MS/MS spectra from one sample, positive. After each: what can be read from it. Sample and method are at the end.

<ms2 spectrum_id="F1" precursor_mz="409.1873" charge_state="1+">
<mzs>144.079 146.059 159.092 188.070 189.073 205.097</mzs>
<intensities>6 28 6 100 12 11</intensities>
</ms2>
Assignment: Main product ions: 205.097 C11H13N2O2+, 188.070 C11H10NO2+, 159.092 C10H11N2+, 146.059 C9H8NO+. Composition C22H25N4O4+; not identified further. Class: Indoles and derivatives. Observed at 0.8 min.
Chance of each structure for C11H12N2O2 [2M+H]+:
Tryptophan, NC(Cc1c[nH]c2ccccc12)C(=O)O (0.30)
not listed (0.70)

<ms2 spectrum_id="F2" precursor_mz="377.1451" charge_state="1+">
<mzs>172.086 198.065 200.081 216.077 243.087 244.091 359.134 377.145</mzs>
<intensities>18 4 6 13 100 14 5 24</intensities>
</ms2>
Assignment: Fragments: 243.087 C12H11N4O2+, 172.086 C10H10N3+. Level 2: Riboflavin | C17H20N4O6 | [M+H]+ | Cc1cc2nc3c(O)nc(=O)nc-3n(CC(O)C(O)C(O)CO)c2cc1C. (Organoheterocyclic compounds / Pteridines and derivatives). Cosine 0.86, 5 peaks. Observed at 2.8 min.

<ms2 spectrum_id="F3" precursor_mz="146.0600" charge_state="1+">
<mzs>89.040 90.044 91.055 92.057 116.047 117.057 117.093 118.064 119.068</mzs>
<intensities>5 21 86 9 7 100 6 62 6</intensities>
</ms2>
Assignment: Composition C9H8NO+; not identified further. Observed at 3.1 min.

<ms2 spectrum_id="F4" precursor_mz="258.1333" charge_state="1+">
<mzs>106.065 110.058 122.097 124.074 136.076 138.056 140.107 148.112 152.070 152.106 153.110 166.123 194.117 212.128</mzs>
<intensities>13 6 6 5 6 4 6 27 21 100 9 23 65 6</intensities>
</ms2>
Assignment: C12H20NO5+; most likely C12H19NO5 as [M+H]+. No structure assigned. Observed at 3.5 min.

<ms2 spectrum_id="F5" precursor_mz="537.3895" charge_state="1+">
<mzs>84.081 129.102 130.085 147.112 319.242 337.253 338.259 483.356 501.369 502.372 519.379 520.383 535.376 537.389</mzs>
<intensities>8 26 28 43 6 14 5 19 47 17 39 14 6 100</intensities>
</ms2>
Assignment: C30H53N2O6+; most likely C30H52N2O6 as [M+H]+. No structure assigned. Observed at 3.9 min.

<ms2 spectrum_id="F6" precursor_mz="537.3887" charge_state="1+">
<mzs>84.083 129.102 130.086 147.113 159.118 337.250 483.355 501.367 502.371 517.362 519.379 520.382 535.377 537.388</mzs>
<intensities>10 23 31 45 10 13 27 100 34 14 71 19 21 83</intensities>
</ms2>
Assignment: C30H53N2O6+; most likely C30H52N2O6 as [M+H]+. No structure assigned. Class: Steroids and steroid derivatives. Observed at 4.1 min.

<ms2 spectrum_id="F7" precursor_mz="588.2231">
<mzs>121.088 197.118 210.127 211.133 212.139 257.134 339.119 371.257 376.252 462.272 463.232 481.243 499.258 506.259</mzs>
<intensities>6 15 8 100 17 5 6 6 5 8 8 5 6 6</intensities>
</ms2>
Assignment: No confident match or formula. Observed at 4.2 min.

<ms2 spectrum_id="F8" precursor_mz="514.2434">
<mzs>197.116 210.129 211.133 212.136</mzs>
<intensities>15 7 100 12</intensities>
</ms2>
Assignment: No confident match or formula. Observed at 4.3 min.

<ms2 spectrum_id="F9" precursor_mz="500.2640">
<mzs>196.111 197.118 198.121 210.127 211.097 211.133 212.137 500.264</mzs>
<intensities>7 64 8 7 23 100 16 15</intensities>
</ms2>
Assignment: No confident match or formula. Observed at 4.7 min.

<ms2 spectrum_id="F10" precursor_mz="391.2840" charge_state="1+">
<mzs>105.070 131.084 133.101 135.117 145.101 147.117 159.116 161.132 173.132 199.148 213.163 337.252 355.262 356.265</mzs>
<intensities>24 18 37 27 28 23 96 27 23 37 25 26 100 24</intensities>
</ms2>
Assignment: C24H39O4+; most likely C24H38O4 as [M+H]+. No structure assigned. Class: Steroids and steroid derivatives. Observed at 5.0 min.
Chance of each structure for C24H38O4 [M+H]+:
CC(CCC(=O)O)C1CCC2C3CC(=O)C4CC(O)CCC4(C)C3CCC12C (0.09)
3beta,7beta-Dihydroxychol-5-en-24-oic Acid, CC(CCC(=O)O)C1CCC2C3C(O)C=C4CC(O)CCC4(C)C3CCC12C (0.05)
not listed (0.86)

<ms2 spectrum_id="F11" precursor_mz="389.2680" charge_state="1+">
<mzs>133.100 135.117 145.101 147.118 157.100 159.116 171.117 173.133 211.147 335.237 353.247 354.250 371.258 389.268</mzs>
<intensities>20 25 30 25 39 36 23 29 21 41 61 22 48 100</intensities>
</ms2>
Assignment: Composition C24H37O4+; not identified further. Class: Steroids and steroid derivatives. Observed at 5.1 min.
Chance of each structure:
3,12-Diketocholanic acid, CC(CCC(=O)O)C1CCC2C3CCC4CC(=O)CCC4(C)C3CC(=O)C12C as [M+H]+ (0.11)
CC(CCC(=O)O)C1CCC2C3C(O)C(O)C4CC(O)CCC4(C)C3CC(O)C12C as [M+H-2H2O]+ (0.05)
3,6-Diketocholanic acid, CC(CCC(=O)O)C1CCC2C3CC(=O)C4CC(=O)CCC4(C)C3CCC12C as [M+H]+ (0.04)
not listed (0.80)

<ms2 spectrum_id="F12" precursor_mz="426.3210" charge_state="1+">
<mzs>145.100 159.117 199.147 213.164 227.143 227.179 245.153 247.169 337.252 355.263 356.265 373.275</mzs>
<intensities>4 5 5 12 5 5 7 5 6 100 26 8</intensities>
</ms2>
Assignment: cholic acid, CC(CCC(=O)O)C1CCC2C3C(O)CC4CC(O)CCC4(C)C3CC(O)C12C or a close isomer (C24H40O5, [M+NH4]+). Class: Steroids and steroid derivatives. Observed at 5.2 min.
Chance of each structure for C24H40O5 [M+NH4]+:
cholic acid, CC(CCC(=O)O)C1CCC2C3C(O)CC4CC(O)CCC4(C)C3CC(O)C12C (0.45)
Muricholic acid, CC(CCC(=O)O)C1CCC2C3C(O)C(O)C4CC(O)CCC4(C)C3CCC12C (0.10)
CC(CCC(=O)O)C1C(O)CC2C3C(O)CC4CCCCC4(C)C3CC(O)C21C (0.07)
CC(CCC(=O)O)C1CC(O)C2C3CCC4CC(O)CCC4(C)C3C(O)CC12C (0.05)
1,3,12-Trihydroxycholan-24-oic acid, CC(CCC(=O)O)C1CCC2C3CCC4CC(O)CC(O)C4(C)C3CC(O)C12C (0.04)
not listed (0.29)

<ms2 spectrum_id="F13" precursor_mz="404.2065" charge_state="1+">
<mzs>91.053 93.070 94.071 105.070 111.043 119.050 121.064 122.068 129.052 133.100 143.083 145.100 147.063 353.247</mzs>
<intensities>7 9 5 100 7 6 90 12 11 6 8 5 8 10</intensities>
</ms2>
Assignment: Assigned ions: 121.064 C8H9O+, 105.070 C8H9+, 93.070 C7H9+, 91.053 C7H7+. C22H30NO6+; most likely C22H26O6 as [M+NH4]+. No structure assigned. Observed at 5.3 min.
Chance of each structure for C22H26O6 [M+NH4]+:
Cc1ccc(C2OC3COC(c4ccc(C)cc4)OC3C(C(O)CO)O2)cc1 (0.46)
Cc1ccc(C2OCC(C(O)C(O)C3COC(c4ccc(C)cc4)O3)O2)cc1 (0.08)
Cc1ccccc1C1OC2COC(c3ccccc3C)OC2C(C(O)CO)O1 (0.05)
Cc1ccc(C2OCC(C3OC(c4ccc(C)cc4)OC3C(O)CO)O2)cc1 (0.05)
not listed (0.36)

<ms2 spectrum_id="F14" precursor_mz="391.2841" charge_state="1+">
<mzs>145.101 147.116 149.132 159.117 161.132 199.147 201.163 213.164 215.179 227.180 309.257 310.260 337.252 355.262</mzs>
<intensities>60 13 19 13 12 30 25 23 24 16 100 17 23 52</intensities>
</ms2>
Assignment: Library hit: 12-Ketolithocholic acid; C24H38O4; [M+H]+; CC(CCC(=O)O)C1CCC2C3CCC4CC(O)CCC4(C)C3CC(=O)C12C. Observed at 5.6 min.

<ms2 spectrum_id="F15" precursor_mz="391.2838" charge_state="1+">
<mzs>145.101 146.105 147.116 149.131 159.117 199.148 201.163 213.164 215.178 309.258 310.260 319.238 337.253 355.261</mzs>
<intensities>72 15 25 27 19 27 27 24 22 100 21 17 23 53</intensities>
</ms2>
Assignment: Fragments: 355.261 C24H35O2+, 309.258 C23H33+, 145.101 C11H13+. 12-Ketolithocholic acid, C24H38O4, [M+H]+, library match (level 2). SMILES CC(CCC(=O)O)C1CCC2C3CCC4CC(O)CCC4(C)C3CC(=O)C12C. Observed at 5.7 min.

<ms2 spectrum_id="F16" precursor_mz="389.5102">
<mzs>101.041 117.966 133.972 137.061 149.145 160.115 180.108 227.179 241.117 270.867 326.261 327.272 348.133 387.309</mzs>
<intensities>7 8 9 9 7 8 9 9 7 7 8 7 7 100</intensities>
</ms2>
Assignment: No confident match or formula. Observed at 6.5 min.

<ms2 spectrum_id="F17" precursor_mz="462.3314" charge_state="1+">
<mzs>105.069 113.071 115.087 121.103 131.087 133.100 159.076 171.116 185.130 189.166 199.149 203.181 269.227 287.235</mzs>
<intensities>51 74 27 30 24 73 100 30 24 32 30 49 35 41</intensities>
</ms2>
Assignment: C26H44N3O4+; most likely C26H43N3O4 as [M+H]+. No structure assigned. Class: Carboxylic acids and derivatives. Observed at 6.6 min.

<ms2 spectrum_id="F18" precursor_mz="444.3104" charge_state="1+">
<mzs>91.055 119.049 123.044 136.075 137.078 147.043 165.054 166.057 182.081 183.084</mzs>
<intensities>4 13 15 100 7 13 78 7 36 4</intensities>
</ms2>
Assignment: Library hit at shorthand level: FA 18:2 amide of tyrosine | C27H41NO4 | [M+H]+. Belongs to N-acyl amide. Observed at 7.2 min.

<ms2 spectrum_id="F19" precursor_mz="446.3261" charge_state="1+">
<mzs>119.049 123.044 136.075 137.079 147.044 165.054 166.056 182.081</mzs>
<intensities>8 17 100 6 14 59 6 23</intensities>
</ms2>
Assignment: Composition C27H44NO4+; not identified further. Observed at 7.6 min.

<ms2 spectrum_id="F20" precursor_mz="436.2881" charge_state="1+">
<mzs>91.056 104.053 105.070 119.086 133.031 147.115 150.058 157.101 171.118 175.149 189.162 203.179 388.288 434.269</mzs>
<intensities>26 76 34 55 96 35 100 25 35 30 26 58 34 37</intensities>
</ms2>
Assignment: Fragments: 150.058 C5H12NO2S+, 133.031 C5H9O2S+, 104.053 C4H10NS+. C25H42NO3S+; most likely C25H41NO3S as [M+H]+. No structure assigned. Observed at 7.6 min.

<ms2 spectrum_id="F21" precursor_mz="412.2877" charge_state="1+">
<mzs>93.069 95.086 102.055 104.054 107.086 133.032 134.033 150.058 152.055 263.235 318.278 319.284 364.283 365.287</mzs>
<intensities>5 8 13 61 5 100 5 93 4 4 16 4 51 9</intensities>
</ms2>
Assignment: Peaks explained: 364.283 C22H38NO3+, 150.058 C5H12NO2S+, 133.032 C5H9O2S+. Composition C23H42NO3S+; not identified further. Class: Carboxylic acids and derivatives. Observed at 7.7 min.

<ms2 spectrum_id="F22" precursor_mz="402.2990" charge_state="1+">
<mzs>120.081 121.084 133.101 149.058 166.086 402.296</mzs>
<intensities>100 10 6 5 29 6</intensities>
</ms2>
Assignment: Peaks explained: 166.086 C9H12NO2+, 133.101 C10H13+, 120.081 C8H10N+. C25H40NO3+; most likely C25H39NO3 as [M+H]+. No structure assigned. Observed at 7.7 min.

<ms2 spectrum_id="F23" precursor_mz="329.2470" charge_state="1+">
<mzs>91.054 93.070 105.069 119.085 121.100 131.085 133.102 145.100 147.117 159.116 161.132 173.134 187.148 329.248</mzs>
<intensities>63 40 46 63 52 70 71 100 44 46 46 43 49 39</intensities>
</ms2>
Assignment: Fragments: 145.100 C11H13+, 133.102 C10H13+, 131.085 C10H11+, 91.054 C7H7+. Composition C22H33O2+; not identified further. Class: Fatty Acyls. Observed at 7.8 min.

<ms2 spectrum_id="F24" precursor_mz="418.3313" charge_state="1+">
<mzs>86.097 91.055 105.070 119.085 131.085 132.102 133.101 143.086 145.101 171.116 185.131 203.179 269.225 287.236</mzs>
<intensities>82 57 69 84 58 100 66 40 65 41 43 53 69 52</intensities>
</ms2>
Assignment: Fragments: 269.225 C20H29+, 133.101 C10H13+, 132.102 C6H14NO2+, 119.085 C9H11+, 105.070 C8H9+, 86.097 C5H12N+. FA 20:4 amide of leucine, C26H43NO3, [M+H]+ (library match). Observed at 7.9 min.

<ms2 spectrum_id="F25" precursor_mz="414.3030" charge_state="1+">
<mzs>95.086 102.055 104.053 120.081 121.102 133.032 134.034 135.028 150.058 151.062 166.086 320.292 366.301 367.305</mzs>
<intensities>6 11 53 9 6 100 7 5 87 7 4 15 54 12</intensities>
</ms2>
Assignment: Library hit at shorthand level: FA 18:1 amide of methionine | C23H43NO3S | [M+H]+. Belongs to N-acyl amide. Observed at 8.0 min.

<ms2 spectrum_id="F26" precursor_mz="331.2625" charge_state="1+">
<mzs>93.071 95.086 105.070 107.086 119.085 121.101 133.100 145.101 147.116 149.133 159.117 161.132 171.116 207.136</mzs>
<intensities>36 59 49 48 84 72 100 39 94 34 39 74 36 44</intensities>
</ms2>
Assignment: Fragment formulas: 147.116 C11H15+, 133.100 C10H13+, 119.085 C9H11+. Composition C22H35O2+; not identified further. Observed at 8.2 min.

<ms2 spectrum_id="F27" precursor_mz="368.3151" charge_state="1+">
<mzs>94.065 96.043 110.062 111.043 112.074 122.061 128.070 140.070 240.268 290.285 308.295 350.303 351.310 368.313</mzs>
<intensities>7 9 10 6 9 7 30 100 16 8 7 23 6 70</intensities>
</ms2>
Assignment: Composition C22H42NO3+; not identified further. Observed at 8.4 min.

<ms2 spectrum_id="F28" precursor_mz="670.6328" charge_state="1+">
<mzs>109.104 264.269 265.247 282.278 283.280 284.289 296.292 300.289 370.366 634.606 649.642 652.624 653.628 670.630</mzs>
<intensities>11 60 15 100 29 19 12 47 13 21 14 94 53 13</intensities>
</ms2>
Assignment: C41H84NO5+; most likely C41H83NO5 as [M+H]+. No structure assigned. Observed at 9.5 min.

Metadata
Organism or sample type: Mus musculus
Instrument: impact
Study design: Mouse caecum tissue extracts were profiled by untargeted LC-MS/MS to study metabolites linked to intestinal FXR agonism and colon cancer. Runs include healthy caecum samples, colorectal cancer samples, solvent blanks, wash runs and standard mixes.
Extract: methanol-water (1:1)
Material: caecum tissue
Method: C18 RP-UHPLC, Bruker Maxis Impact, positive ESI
Health: healthy
Project: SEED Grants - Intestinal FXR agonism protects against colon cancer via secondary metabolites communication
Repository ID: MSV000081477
